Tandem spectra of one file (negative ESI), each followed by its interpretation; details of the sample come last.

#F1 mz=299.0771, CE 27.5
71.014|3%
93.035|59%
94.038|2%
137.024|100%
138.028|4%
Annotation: C13H15O8-; most likely C13H16O8 as [M-H]-. No structure assigned. Confidence 1.00.
Assigned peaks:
  m/z 137.024 C7H5O3-
  m/z 93.035 C6H5O-
Chance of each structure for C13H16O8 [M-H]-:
  Benzoic acid + 1O, O-Hex, O=C(O)c1ccc(OC2OC(CO)C(O)C(O)C2O)cc1 0.15
  other 0.85

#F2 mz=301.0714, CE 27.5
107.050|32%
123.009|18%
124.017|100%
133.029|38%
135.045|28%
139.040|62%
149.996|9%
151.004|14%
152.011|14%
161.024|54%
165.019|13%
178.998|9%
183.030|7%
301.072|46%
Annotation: Composition C16H13O6-; not identified further. Confidence 1.00.
Assigned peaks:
  m/z 301.072 precursor
  m/z 183.030 C8H7O5-
  m/z 165.019 C8H5O4-
  m/z 161.024 C9H5O3-
  m/z 152.011 C7H4O4-•
  m/z 139.040 C7H7O3-
  m/z 135.045 C8H7O2-
  m/z 133.029 C8H5O2-
  m/z 124.017 C6H4O3-•
  m/z 107.050 C7H7O-

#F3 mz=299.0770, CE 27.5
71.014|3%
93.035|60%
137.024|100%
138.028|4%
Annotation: C13H15O8-; most likely C13H16O8 as [M-H]-. No structure assigned. Confidence 1.00.
Assigned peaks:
  m/z 137.024 C7H5O3-
  m/z 93.035 C6H5O-
Chance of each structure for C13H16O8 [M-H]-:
  Benzoic acid + 1O, O-Hex, O=C(O)c1ccc(OC2OC(CO)C(O)C(O)C2O)cc1 0.15
  other 0.85

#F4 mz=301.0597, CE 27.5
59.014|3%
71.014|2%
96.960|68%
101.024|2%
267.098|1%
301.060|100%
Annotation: C9H17O9S-; most likely C9H18O9S as [M-H]-. No structure assigned. Confidence 0.99.
Assigned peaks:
  m/z 301.060 precursor
  m/z 96.960 HO4S-
  m/z 59.014 C2H3O2-

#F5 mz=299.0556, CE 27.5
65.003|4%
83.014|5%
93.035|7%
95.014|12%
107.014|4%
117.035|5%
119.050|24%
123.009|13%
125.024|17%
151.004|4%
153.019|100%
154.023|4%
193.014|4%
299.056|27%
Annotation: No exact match. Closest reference: 2,2',5'-Trihydroxychalcone, O=C(C=Cc1ccccc1O)c1cc(O)ccc1O ([M-H]- 255.0663), shifted by +43.9898 (+CO2). (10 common, 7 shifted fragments) That gives C16H12O6 ([M-H]-). The scaffold is a hypothesis.
Assigned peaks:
  m/z 299.056 precursor
  m/z 193.014 C9H5O5-
  m/z 153.019 C7H5O4-
  m/z 125.024 C6H5O3-
  m/z 119.050 C8H7O-
  m/z 117.035 C8H5O-
  m/z 95.014 C5H3O2-
  m/z 93.035 C6H5O-

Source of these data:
Study organism: Bassia scoparia
Acquired on: Q Exactive
Study: Reference metabolome of Bassia scoparia, several tissues, redundant spectra removed
